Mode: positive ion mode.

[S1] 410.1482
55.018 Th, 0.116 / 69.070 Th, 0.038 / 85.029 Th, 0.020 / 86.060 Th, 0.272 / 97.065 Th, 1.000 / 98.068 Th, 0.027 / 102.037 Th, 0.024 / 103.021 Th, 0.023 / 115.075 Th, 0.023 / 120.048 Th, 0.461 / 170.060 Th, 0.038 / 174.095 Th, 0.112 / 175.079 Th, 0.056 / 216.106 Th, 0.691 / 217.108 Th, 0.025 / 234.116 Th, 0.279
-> Ion formula C16H28NO9S+; adduct and structure open. Class: Fatty Acyls. (p = 0.96). It comes off at 2.3 min.
Fragment ions: m/z 55.018 C3H3O+; m/z 86.060 C4H8NO+; m/z 97.065 C6H9O+; m/z 120.048 C4H10NOS+; m/z 174.095 C8H16NOS+; m/z 175.079 C8H15O2S+; m/z 216.106 C10H18NO2S+; m/z 234.116 C10H20NO3S+

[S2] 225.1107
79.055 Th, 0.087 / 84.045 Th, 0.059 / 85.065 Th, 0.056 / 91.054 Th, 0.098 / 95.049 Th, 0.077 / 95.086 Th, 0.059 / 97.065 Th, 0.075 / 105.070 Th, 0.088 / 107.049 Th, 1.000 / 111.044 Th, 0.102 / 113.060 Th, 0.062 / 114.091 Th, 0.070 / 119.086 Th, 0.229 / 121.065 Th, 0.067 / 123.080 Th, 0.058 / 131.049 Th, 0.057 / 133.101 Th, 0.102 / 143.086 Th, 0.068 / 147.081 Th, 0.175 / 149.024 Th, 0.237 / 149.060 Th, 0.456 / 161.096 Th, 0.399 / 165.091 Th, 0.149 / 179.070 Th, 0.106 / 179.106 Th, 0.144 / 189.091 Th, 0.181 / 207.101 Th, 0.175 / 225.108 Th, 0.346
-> Ion formula C10H18NaO4+; adduct and structure open. Another ion of the same compound would help confirm this. (p = 0.93). It comes off at 1.9 min.
Fragment ions: m/z 79.055 C6H7+; m/z 85.065 C5H9O+; m/z 91.054 C7H7+; m/z 95.049 C6H7O+; m/z 95.086 C7H11+; m/z 97.065 C6H9O+; m/z 105.070 C8H9+; m/z 107.049 C7H7O+; m/z 111.044 C6H7O2+; m/z 113.060 C6H9O2+; m/z 119.086 C9H11+; m/z 121.065 C8H9O+; m/z 123.080 C8H11O+; m/z 133.101 C10H13+ loss of H5NaO4; m/z 147.081 C10H11O+ loss of H7NaO3; m/z 165.091 C10H13O2+ loss of H5NaO2; m/z 225.108 precursor

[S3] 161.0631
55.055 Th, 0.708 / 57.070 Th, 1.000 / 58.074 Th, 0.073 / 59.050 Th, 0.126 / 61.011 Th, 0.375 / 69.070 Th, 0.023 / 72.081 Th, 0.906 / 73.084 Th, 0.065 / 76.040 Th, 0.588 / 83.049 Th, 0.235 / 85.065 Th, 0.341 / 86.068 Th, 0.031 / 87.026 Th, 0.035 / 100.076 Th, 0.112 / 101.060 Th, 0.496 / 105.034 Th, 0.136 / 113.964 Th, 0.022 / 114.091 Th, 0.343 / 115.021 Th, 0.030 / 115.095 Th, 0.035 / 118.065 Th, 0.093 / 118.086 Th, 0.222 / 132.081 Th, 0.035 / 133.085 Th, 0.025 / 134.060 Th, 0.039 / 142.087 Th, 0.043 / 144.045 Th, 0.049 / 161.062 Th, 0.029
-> Ion formula C7H13O2S+; adduct and structure open. Another ion of the same compound would help confirm this. (p = 0.98). It comes off at 1.0 min.
Fragment ions: m/z 55.055 C4H7+; m/z 57.070 C4H9+; m/z 59.050 C3H7O+; m/z 61.011 C2H5S+; m/z 83.049 C5H7O+ loss of C2H6OS; m/z 85.065 C5H9O+ loss of C2H4OS; m/z 101.060 C5H9O2+ loss of C2H4S; m/z 161.062 precursor

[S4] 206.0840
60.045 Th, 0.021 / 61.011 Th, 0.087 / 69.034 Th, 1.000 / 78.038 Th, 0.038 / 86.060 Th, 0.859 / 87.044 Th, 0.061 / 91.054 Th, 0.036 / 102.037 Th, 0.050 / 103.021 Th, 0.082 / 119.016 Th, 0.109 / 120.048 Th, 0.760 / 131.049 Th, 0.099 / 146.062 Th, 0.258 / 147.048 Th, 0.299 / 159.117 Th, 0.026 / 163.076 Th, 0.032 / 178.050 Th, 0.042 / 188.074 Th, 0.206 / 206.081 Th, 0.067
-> Likely formula C8H15NO3S ([M+H]+, ion C8H16NO3S+). (p = 0.98). It comes off at 1.6 min.
Fragment ions: m/z 61.011 C2H5S+; m/z 69.034 C4H5O+; m/z 86.060 C4H8NO+; m/z 87.044 C4H7O2+; m/z 102.037 C4H8NS+; m/z 103.021 C4H7OS+; m/z 119.016 C4H7O2S+ loss of C4H9NO; m/z 120.048 C4H10NOS+ loss of C4H6O2; m/z 147.048 C6H11O2S+ loss of C2H5NO; m/z 188.074 C8H14NO2S+ loss of H2O

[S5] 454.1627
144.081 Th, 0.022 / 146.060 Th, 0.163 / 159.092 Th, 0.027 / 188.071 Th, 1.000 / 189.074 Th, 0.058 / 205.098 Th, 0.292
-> Unknown. It comes off at 1.3 min.

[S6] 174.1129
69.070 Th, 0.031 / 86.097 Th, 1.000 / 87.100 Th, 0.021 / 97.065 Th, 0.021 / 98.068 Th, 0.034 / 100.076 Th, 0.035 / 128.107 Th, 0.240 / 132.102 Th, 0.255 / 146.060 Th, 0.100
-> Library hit: N-acetyl-l-leucine; C8H15NO3; [M+H]+; CC(=O)NC(CC(C)C)C(=O)O. Ambiguous: N-Acetyl-D-allo-isoleucine (CCC(C)C(NC(C)=O)C(=O)O) fits too. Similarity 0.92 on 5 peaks. It comes off at 2.0 min.
Fragment ions: m/z 86.097 C5H12N+ loss of C3H4O3; m/z 128.107 C7H14NO+ loss of CH2O2; m/z 132.102 C6H14NO2+ loss of C2H2O

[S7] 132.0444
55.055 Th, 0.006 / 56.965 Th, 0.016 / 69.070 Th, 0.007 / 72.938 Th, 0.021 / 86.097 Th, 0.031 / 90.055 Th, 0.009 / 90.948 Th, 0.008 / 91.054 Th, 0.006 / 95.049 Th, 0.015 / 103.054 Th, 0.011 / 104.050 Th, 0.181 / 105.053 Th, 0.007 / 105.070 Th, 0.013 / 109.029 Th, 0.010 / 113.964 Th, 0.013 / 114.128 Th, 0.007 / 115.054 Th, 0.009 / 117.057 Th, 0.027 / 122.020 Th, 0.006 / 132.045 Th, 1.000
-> Ion formula C8H6NO+; adduct and structure open. Another ion of the same compound would help confirm this. (p = 0.98). It comes off at 1.0 min.
Fragment ions: m/z 104.050 C7H6N+ loss of CO; m/z 132.045 precursor

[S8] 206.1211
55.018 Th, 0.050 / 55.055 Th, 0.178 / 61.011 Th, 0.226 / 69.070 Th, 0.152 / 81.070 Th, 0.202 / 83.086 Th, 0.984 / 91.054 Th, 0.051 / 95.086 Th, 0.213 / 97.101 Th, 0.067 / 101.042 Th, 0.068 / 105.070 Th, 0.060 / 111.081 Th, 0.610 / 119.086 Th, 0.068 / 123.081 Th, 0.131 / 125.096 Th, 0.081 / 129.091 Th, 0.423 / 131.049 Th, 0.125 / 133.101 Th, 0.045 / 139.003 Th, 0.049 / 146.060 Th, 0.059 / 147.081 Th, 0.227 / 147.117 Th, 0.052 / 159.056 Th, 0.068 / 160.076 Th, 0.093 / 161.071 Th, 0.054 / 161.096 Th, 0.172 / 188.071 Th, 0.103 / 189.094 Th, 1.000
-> Tentative composition C9H20NO2S+. (p = 0.63). It comes off at 2.4 min.
Fragment ions: m/z 55.018 C3H3O+; m/z 55.055 C4H7+; m/z 61.011 C2H5S+; m/z 69.070 C5H9+; m/z 81.070 C6H9+; m/z 83.086 C6H11+; m/z 91.054 C7H7+; m/z 95.086 C7H11+; m/z 97.101 C7H13+; m/z 101.042 C5H9S+; m/z 105.070 C8H9+; m/z 111.081 C7H11O+ loss of C2H9NOS; m/z 119.086 C9H11+ loss of H9NO2S; m/z 123.081 C8H11O+ loss of CH9NOS; m/z 125.096 C8H13O+ loss of CH7NOS; m/z 129.091 C7H13O2+ loss of C2H7NS; m/z 189.094 C9H17O2S+ loss of NH3

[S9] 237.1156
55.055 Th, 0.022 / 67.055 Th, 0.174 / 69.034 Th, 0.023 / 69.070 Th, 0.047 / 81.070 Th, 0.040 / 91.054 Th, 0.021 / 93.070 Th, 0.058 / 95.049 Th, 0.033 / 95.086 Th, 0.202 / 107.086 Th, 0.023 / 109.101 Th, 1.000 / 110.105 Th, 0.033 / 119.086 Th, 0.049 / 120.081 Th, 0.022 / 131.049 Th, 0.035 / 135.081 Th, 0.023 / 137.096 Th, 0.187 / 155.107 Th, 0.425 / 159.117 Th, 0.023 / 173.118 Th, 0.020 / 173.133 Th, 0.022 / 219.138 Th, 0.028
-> Likely formula C10H20O4S ([M+H]+, ion C10H21O4S+). Class: Hydroxy acids and derivatives. (p = 0.93). It comes off at 2.5 min.
Structure candidates for C10H20O4S [M+H]+, most likely first: 7% C[S+]([O-])CCCCCCC(O)CC(=O)O (in silico); 4% C[S+]([O-])CCCCCC(O)CCC(=O)O (in silico); 89% none of these
Fragment ions: m/z 67.055 C5H7+; m/z 69.070 C5H9+; m/z 93.070 C7H9+; m/z 95.086 C7H11+; m/z 109.101 C8H13+; m/z 119.086 C9H11+; m/z 137.096 C9H13O+; m/z 155.107 C9H15O2+ loss of CH6O2S

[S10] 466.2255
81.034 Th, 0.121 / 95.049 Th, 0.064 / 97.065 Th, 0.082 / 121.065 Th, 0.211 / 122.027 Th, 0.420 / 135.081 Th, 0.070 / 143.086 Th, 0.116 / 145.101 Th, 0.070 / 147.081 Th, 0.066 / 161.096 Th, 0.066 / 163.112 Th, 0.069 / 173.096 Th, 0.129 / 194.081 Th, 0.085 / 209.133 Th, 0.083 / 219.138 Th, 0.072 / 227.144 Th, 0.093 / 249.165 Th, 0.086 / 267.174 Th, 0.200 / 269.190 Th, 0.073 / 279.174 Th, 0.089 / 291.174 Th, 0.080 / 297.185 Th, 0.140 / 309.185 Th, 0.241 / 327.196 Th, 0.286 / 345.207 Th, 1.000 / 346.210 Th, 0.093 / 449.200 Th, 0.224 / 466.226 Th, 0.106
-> Likely formula C24H35NO6S ([M+H]+, ion C24H36NO6S+). Class: Steroids and steroid derivatives. (p = 0.93). It comes off at 2.4 min.
Fragment ions: m/z 81.034 C5H5O+; m/z 95.049 C6H7O+; m/z 97.065 C6H9O+; m/z 121.065 C8H9O+; m/z 122.027 C3H8NO2S+; m/z 135.081 C9H11O+; m/z 143.086 C11H11+; m/z 145.101 C11H13+; m/z 147.081 C10H11O+; m/z 161.096 C11H13O+; m/z 163.112 C11H15O+; m/z 173.096 C12H13O+; m/z 194.081 C10H12NO3+; m/z 209.133 C16H17+; m/z 219.138 C14H19O2+; m/z 227.144 C16H19O+; m/z 249.165 C19H21+; m/z 267.174 C19H23O+; m/z 269.190 C19H25O+; m/z 279.174 C20H23O+; m/z 291.174 C21H23O+; m/z 297.185 C20H25O2+; m/z 309.185 C21H25O2+; m/z 327.196 C21H27O3+; m/z 345.207 C21H29O4+; m/z 449.200 C24H33O6S+ loss of NH3; m/z 466.226 precursor

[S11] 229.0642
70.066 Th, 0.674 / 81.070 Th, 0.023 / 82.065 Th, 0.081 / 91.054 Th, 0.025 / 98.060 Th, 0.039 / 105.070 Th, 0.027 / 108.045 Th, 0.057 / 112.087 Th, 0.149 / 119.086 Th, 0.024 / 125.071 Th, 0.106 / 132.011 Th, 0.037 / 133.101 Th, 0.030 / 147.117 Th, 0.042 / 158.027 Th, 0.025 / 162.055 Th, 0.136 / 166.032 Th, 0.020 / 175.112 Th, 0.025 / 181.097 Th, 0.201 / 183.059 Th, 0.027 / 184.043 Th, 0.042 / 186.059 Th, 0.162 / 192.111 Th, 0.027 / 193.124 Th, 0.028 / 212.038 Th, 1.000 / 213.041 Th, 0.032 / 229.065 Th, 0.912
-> Ion formula C9H13N2O3S+; adduct and structure open. Class: Carboxylic acids and derivatives. (p = 0.99). It comes off at 1.8 min.
Fragment ions: m/z 70.066 C4H8N+; m/z 82.065 C5H8N+; m/z 108.045 C6H6NO+; m/z 125.071 C6H9N2O+; m/z 162.055 C9H8NO2+ loss of H5NOS; m/z 181.097 C9H13N2O2+ loss of OS; m/z 184.043 C8H10NO2S+ loss of CH3NO; m/z 186.059 C8H12NO2S+ loss of HNCO; m/z 212.038 C9H10NO3S+ loss of NH3; m/z 229.065 precursor

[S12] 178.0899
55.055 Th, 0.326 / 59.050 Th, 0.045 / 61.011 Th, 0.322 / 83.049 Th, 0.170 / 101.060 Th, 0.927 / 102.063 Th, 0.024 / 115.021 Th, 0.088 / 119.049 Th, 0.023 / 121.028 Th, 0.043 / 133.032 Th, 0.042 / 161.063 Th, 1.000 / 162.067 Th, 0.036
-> Ion formula C7H16NO2S+; adduct and structure open. (p = 1.00). It comes off at 1.1 min.
Fragment ions: m/z 55.055 C4H7+; m/z 59.050 C3H7O+; m/z 61.011 C2H5S+; m/z 83.049 C5H7O+ loss of C2H9NOS; m/z 101.060 C5H9O2+ loss of C2H7NS; m/z 115.021 C5H7OS+ loss of C2H9NO; m/z 133.032 C5H9O2S+ loss of C2H7N; m/z 161.063 C7H13O2S+ loss of NH3

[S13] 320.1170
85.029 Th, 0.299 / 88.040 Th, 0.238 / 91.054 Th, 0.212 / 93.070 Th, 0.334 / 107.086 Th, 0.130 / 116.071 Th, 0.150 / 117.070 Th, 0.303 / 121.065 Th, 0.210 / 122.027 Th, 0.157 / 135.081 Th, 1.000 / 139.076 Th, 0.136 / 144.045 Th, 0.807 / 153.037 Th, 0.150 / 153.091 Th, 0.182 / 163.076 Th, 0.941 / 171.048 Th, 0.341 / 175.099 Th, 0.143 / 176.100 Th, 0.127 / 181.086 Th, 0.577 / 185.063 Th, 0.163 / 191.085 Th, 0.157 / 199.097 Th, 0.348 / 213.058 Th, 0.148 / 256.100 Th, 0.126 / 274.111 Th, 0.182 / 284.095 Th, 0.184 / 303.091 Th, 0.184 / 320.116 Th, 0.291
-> Likely formula C13H21NO6S ([M+H]+, ion C13H22NO6S+). (p = 0.94). It comes off at 2.0 min.
Fragment ions: m/z 85.029 C4H5O2+; m/z 88.040 C3H6NO2+; m/z 91.054 C7H7+; m/z 93.070 C7H9+; m/z 107.086 C8H11+; m/z 116.071 C5H10NO2+; m/z 117.070 C9H9+; m/z 121.065 C8H9O+; m/z 122.027 C3H8NO2S+; m/z 135.081 C9H11O+; m/z 139.076 C8H11O2+; m/z 144.045 C9H6NO+; m/z 153.037 C8H9OS+; m/z 153.091 C9H13O2+; m/z 163.076 C10H11O2+; m/z 171.048 C8H11O2S+; m/z 175.099 C11H13NO+•; m/z 181.086 C10H13O3+; m/z 185.063 C9H13O2S+; m/z 199.097 C10H15O4+; m/z 213.058 C10H13O3S+; m/z 256.100 C12H18NO3S+ loss of CH2O2 + H2O; m/z 274.111 C12H20NO4S+ loss of CH2O2; m/z 284.095 C13H18NO4S+ loss of 2 H2O; m/z 303.091 C13H19O6S+ loss of NH3; m/z 320.116 precursor

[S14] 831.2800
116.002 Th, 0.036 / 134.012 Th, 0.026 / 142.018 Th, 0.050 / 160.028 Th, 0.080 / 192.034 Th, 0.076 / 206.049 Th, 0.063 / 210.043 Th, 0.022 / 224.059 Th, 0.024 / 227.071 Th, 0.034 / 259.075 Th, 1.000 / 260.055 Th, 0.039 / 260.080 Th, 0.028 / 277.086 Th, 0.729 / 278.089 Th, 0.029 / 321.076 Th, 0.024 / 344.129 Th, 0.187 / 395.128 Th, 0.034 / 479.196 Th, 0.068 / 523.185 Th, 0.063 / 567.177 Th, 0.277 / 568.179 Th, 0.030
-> No confident match or formula. It comes off at 1.7 min.

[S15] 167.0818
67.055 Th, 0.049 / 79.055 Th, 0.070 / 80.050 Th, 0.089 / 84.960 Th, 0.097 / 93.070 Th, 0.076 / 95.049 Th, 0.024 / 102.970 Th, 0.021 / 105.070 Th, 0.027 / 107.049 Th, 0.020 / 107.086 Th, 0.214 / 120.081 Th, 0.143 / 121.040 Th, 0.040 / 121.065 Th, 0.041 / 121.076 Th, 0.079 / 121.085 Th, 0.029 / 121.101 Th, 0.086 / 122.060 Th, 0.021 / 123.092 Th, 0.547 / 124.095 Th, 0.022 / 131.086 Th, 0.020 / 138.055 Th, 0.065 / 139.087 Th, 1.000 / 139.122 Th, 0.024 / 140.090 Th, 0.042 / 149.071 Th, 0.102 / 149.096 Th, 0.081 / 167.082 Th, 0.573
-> Likely formula C8H10N2O2 ([M+H]+, ion C8H11N2O2+). (p = 0.95). It comes off at 1.3 min.
Fragment ions: m/z 67.055 C5H7+; m/z 79.055 C6H7+ loss of C2H4N2O2; m/z 80.050 C5H6N+ loss of C3H5NO2; m/z 93.070 C7H9+ loss of CH2N2O2; m/z 121.076 C7H9N2+ loss of CH2O2; m/z 123.092 C7H11N2+ loss of CO2; m/z 138.055 C7H8NO2+ loss of CH3N; m/z 139.087 C7H11N2O+ loss of CO; m/z 149.071 C8H9N2O+ loss of H2O; m/z 167.082 precursor

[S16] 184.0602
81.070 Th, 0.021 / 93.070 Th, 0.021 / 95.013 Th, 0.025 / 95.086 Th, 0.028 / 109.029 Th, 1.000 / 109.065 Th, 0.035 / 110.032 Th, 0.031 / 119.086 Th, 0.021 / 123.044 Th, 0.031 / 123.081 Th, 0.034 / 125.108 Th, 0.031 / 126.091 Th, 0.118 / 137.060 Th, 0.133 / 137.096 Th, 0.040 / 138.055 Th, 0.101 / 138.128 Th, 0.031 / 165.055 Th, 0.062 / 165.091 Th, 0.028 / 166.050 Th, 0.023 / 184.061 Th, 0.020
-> Likely formula C8H9NO4 ([M+H]+, ion C8H10NO4+). Class: Carboxylic acids and derivatives. (p = 0.98). It comes off at 1.2 min.
Fragment ions: m/z 109.029 C6H5O2+ loss of C2H5NO2; m/z 138.055 C7H8NO2+ loss of CH2O2; m/z 184.061 precursor

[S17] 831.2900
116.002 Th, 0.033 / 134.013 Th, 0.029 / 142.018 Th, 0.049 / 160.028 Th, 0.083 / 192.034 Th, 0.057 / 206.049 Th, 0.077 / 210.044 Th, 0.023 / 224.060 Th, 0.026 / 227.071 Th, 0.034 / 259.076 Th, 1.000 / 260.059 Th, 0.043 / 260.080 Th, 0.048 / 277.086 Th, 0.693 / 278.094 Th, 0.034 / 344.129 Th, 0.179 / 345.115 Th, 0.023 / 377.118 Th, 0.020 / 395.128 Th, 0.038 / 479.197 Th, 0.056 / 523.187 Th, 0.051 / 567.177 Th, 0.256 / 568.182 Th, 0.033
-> Unknown. It comes off at 1.6 min.

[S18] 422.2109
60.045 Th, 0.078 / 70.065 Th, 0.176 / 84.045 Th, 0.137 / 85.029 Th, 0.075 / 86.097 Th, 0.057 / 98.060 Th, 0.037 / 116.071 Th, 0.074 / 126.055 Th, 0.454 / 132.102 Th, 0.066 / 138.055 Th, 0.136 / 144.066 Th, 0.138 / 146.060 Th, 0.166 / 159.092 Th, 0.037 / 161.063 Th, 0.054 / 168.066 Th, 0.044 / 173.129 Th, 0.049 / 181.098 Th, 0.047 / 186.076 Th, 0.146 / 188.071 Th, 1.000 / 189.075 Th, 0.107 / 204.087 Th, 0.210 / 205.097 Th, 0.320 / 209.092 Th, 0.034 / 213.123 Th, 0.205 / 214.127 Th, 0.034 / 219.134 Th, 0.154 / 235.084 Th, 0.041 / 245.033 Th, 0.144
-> Likely formula C17H31N3O9 ([M+H]+, ion C17H32N3O9+). (p = 0.95). It comes off at 1.0 min.
Structure candidates for C17H31N3O9 [M+H]+, most likely first: 6% CC(=O)NC1C(OCC(N)C(=O)NC(CC(C)C)C(=O)O)OC(CO)C(O)C1O (in silico); 4% CCC(C)C(NC(=O)C(N)COC1OC(CO)C(O)C(O)C1NC(C)=O)C(=O)O (in silico); 90% none of these
Fragment ions: m/z 60.045 C2H6NO+; m/z 70.065 C4H8N+; m/z 84.045 C4H6NO+; m/z 85.029 C4H5O2+; m/z 86.097 C5H12N+; m/z 116.071 C5H10NO2+; m/z 126.055 C6H8NO2+; m/z 132.102 C6H14NO2+; m/z 138.055 C7H8NO2+; m/z 144.066 C6H10NO3+; m/z 146.060 C9H8NO+; m/z 168.066 C8H10NO3+; m/z 173.129 C8H17N2O2+; m/z 181.098 C9H13N2O2+; m/z 186.076 C8H12NO4+; m/z 188.071 C11H10NO2+; m/z 204.087 C8H14NO5+; m/z 205.097 C11H13N2O2+; m/z 213.123 C10H17N2O3+; m/z 219.134 C9H19N2O4+

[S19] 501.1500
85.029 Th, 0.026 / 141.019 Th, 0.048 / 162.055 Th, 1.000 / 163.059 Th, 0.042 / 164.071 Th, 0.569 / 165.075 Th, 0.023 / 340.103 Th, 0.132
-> No annotation. It comes off at 2.0 min.

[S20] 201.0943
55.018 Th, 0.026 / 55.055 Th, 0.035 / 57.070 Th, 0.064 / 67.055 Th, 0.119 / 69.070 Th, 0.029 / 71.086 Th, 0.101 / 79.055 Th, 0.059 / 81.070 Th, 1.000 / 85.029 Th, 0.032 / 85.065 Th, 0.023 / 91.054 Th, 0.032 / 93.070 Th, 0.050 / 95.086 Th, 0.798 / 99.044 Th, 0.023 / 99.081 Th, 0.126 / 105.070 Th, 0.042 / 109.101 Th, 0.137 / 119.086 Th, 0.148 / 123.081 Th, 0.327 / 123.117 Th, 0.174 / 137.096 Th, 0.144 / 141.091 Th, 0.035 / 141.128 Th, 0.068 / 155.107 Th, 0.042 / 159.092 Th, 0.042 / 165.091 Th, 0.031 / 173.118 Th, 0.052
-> Ion formula C10H17O2S+; adduct and structure open. (p = 0.96). It comes off at 2.5 min.
Fragment ions: m/z 57.070 C4H9+; m/z 67.055 C5H7+; m/z 71.086 C5H11+; m/z 79.055 C6H7+; m/z 81.070 C6H9+; m/z 93.070 C7H9+; m/z 95.086 C7H11+; m/z 99.081 C6H11O+; m/z 105.070 C8H9+ loss of C2H8O2S; m/z 109.101 C8H13+ loss of C2H4O2S; m/z 119.086 C9H11+ loss of CH6O2S; m/z 123.081 C8H11O+ loss of C2H6OS; m/z 123.117 C9H15+ loss of CH2O2S; m/z 137.096 C9H13O+ loss of CH4OS; m/z 141.128 C9H17O+ loss of COS; m/z 155.107 C9H15O2+ loss of CH2S

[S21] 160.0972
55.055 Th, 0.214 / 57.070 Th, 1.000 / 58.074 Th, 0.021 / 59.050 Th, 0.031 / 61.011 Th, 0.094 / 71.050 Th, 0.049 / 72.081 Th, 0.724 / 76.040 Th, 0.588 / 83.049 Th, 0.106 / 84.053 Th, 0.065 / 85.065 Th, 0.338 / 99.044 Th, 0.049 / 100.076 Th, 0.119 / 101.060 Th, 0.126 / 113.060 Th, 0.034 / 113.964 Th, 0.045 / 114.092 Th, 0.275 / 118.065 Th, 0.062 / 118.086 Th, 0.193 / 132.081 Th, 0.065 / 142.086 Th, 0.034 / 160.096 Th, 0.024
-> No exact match. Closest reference: a known compound, CCCCC(=O)NC(CCC)C(=O)O ([M+H]+ 202.1438), shifted by -42.0470 (-C3H6). Formula C7H13NO3, [M+H]+. The link is tentative. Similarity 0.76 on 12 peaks. It comes off at 0.9 min.
Fragment ions: m/z 55.055 C4H7+; m/z 57.070 C4H9+; m/z 72.081 C4H10N+ loss of C3H4O3; m/z 76.040 C2H6NO2+ loss of C5H8O; m/z 83.049 C5H7O+ loss of C2H7NO2; m/z 85.065 C5H9O+ loss of C2H5NO2; m/z 99.044 C5H7O2+ loss of C2H7NO; m/z 114.092 C6H12NO+ loss of CH2O2; m/z 118.086 C5H12NO2+ loss of C2H2O; m/z 142.086 C7H12NO2+ loss of H2O; m/z 160.096 precursor

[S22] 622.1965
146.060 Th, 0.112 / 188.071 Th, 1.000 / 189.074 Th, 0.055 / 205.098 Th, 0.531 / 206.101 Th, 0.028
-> Unknown. It comes off at 1.3 min.

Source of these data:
Organism or sample type: Homo sapiens
Instrument: Q Exactive
Preparation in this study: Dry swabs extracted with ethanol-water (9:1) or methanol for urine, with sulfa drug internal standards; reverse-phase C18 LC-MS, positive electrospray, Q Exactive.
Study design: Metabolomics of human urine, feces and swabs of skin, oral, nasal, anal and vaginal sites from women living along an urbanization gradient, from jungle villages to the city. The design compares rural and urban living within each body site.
Material: urine
Extract: methanol
Clinical group: healthy
Method: C18 positive ESI, Q Exactive
Project: Amerindians UrbanizationGradient
Keywords: feces, urine, skin, urban
